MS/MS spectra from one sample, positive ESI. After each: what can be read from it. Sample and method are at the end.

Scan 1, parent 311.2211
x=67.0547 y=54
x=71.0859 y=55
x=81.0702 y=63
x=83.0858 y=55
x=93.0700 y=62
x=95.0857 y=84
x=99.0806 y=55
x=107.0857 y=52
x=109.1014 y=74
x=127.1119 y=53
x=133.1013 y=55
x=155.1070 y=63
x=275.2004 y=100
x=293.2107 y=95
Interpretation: Fragments: 293.2107 C18H29O3+, 275.2004 C18H27O2+, 109.1014 C8H13+, 95.0857 C7H11+. Composition C18H31O4+; not identified further. It comes off at 277 s.

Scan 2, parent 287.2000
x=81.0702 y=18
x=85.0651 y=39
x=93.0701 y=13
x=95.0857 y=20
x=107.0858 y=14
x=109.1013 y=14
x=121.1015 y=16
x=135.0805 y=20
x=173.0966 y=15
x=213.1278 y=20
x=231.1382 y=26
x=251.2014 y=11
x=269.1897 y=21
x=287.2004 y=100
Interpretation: Peaks explained: 269.1897 C19H25O+, 231.1382 C15H19O2+, 85.0651 C5H9O+. Composition C19H27O2+; not identified further. It comes off at 278 s.

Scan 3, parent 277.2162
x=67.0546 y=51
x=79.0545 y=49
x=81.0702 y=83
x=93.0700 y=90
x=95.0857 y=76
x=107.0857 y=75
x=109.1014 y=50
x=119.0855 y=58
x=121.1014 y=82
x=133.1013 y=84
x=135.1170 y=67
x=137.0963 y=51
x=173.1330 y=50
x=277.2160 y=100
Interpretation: Assigned ions: 107.0857 C8H11+, 95.0857 C7H11+, 93.0700 C7H9+, 81.0702 C6H9+. Composition C18H29O2+; not identified further. Likely class: Prenol lipids. It comes off at 279 s.

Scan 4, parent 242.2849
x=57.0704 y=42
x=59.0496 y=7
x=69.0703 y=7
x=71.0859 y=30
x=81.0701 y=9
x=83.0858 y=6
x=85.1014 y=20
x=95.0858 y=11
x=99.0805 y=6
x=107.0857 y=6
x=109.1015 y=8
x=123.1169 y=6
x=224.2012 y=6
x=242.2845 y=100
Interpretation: Main product ions: 85.1014 C6H13+, 71.0859 C5H11+, 57.0704 C4H9+. Composition C16H36N+; not identified further. Likely class: Organonitrogen compounds. It comes off at 281 s.

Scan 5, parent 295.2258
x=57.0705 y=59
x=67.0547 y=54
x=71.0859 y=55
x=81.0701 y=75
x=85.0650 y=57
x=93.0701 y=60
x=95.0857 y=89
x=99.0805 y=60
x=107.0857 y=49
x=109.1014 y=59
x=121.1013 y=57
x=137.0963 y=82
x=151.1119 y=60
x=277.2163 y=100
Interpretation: Main product ions: 277.2163 C18H29O2+, 137.0963 C9H13O+, 95.0857 C7H11+. Composition C18H31O3+; not identified further. It comes off at 283 s.

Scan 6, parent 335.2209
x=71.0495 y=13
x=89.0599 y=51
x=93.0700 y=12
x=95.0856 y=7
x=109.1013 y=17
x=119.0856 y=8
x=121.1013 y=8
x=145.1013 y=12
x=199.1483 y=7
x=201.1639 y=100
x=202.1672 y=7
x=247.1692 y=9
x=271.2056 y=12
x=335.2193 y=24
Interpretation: Assigned ions: 271.2056 C19H27O+, 201.1639 C15H21+, 145.1013 C11H13+, 109.1013 C8H13+, 93.0700 C7H9+, 71.0495 C4H7O+. Likely formula C20H30O4 ([M+H]+, ion C20H31O4+). It comes off at 283 s.
Candidates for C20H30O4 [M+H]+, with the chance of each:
- CC(C)C1(O)C=C2C(=O)CC3C(C)(C(=O)O)CCCC3(C)C2CC1 (8%)
- CC1(C(=O)O)CCCC2(C)C3CC4OC(C)(C)C4(O)C=C3CCC12 (4%)
- not listed (88%)

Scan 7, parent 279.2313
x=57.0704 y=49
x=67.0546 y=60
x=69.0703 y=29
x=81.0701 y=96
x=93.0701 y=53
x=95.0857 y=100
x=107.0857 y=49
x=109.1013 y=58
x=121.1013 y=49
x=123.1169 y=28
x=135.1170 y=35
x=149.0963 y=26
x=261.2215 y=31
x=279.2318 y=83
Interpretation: Composition C18H31O2+; not identified further. It comes off at 292 s.

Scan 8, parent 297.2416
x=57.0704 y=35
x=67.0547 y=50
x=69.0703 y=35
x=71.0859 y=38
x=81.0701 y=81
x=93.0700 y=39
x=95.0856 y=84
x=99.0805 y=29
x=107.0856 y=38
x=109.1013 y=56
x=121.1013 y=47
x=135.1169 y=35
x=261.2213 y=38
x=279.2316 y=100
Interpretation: Fragments: 279.2316 C18H31O2+, 95.0856 C7H11+. Composition C18H33O3+; not identified further. It comes off at 294 s.

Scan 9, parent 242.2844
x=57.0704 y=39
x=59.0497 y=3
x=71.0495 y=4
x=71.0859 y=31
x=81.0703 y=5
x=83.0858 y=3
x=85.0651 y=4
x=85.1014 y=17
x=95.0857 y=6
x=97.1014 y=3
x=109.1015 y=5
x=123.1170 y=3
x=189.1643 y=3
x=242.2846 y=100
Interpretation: Peaks explained: 71.0859 C5H11+, 57.0704 C4H9+. Composition C16H36N+; not identified further. Likely class: Organonitrogen compounds. It comes off at 294 s.

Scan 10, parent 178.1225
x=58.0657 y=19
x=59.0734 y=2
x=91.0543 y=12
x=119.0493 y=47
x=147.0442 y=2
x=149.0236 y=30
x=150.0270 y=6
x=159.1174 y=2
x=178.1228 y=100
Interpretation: Fragments: 119.0493 C8H7O+, 91.0543 C7H7+, 58.0657 C3H8N+. Likely formula C11H16NO ([M]+, ion C11H16NO+). It comes off at 296 s.
Candidates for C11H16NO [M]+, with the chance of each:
- (2-formylphenyl)methyl-trimethylazanium, C[N+](C)(C)Cc1ccccc1C=O (30%)
- (3-formylphenyl)methyl-trimethylazanium, C[N+](C)(C)Cc1cccc(C=O)c1 (25%)
- trimethyl(phenacyl)azanium, C[N+](C)(C)CC(=O)c1ccccc1 (9%)
- not listed (36%)

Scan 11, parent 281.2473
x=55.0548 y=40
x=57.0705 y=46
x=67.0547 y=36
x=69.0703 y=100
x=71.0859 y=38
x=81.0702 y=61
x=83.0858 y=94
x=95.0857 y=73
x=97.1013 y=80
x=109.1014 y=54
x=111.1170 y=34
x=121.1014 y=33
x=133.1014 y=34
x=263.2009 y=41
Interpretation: Assigned ions: 109.1014 C8H13+, 97.1013 C7H13+, 95.0857 C7H11+, 83.0858 C6H11+, 81.0702 C6H9+, 69.0703 C5H9+. Composition C18H33O2+; not identified further. Likely class: Fatty Acyls. It comes off at 297 s.

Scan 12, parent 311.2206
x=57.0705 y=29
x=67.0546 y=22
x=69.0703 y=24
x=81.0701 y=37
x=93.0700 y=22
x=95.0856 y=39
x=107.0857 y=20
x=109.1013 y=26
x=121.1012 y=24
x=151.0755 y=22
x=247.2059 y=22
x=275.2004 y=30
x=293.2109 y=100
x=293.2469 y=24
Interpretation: Fragment formulas: 293.2109 C18H29O3+, 275.2004 C18H27O2+, 95.0856 C7H11+, 81.0701 C6H9+. Composition C18H31O4+; not identified further. It comes off at 303 s.

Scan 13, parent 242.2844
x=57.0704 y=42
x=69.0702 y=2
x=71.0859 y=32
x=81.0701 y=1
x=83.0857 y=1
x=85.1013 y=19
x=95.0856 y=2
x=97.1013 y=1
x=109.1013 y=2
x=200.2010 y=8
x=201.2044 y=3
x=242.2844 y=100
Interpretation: Peaks explained: 71.0859 C5H11+, 57.0704 C4H9+. Composition C16H36N+; not identified further. It comes off at 304 s.

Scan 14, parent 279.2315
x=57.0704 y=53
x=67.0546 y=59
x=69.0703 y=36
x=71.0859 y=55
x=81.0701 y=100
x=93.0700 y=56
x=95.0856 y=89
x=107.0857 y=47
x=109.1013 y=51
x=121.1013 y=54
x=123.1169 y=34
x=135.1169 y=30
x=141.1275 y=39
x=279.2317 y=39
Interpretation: Peaks explained: 95.0856 C7H11+, 81.0701 C6H9+, 67.0546 C5H7+. Composition C18H31O2+; not identified further. Likely class: Fatty Acyls. It comes off at 306 s.

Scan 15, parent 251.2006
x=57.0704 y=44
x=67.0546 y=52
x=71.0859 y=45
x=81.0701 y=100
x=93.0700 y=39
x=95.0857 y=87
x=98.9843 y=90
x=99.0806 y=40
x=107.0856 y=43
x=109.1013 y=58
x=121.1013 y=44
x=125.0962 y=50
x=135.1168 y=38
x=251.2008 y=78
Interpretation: Assigned ions: 95.0857 C7H11+, 81.0701 C6H9+. Composition C16H27O2+; not identified further. Likely class: Fatty Acyls. It comes off at 307 s.

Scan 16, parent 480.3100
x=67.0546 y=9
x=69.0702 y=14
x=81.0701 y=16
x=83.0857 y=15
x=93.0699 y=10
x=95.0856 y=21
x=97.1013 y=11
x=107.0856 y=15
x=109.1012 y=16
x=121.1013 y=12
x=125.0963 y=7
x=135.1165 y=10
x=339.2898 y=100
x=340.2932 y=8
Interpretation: Fragment formulas: 339.2898 C21H39O3+, 109.1012 C8H13+, 95.0856 C7H11+, 81.0701 C6H9+. LPE 18:1, C23H46NO7P, [M+H]+; lysophosphatidylethanolamine by its class-specific fragments. It comes off at 309 s.

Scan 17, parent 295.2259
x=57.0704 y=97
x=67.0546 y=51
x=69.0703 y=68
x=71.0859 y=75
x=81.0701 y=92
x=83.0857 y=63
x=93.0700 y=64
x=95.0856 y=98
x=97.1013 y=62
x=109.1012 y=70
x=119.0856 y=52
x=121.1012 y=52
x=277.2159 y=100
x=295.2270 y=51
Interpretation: Fragments: 277.2159 C18H29O2+, 95.0856 C7H11+. Composition C18H31O3+; not identified further. It comes off at 309 s.

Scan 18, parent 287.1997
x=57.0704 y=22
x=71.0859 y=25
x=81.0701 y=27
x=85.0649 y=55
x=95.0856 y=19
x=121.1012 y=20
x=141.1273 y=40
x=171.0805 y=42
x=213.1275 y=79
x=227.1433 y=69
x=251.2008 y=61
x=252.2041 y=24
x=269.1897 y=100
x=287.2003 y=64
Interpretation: Best ion formula, uncertain: C19H27O2+. Another ion of the same compound would help confirm this. It comes off at 310 s.

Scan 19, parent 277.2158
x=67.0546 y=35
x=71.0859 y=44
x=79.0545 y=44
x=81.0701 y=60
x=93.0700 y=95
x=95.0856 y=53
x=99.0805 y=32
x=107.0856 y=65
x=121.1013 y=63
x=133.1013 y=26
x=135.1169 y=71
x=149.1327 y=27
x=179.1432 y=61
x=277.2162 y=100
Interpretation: Assigned ions: 179.1432 C12H19O+, 135.1169 C10H15+, 107.0856 C8H11+, 93.0700 C7H9+. Composition C18H29O2+; not identified further. It comes off at 316 s.

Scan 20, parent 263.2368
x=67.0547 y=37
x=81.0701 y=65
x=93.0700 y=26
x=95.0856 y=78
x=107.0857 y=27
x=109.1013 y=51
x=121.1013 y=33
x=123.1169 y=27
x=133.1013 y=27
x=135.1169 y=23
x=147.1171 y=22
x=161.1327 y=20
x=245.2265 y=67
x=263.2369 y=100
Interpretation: Fragments: 245.2265 C18H29+, 123.1169 C9H15+, 109.1013 C8H13+, 95.0856 C7H11+, 81.0701 C6H9+, 67.0547 C5H7+. Composition C18H31O+; not identified further. Likely class: Fatty Acyls. It comes off at 317 s.

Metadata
Sample origin: Homo sapiens
Instrument: Q Exactive
Study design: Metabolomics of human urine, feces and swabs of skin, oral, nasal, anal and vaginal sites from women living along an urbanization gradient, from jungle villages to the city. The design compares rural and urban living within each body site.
Run details: extract: ethanol-water (9:1); method: C18 positive ESI, Q Exactive; clinical group: healthy; material: nasal cavity
Study: Amerindians UrbanizationGradient
Tags: feces, urine, skin, urban
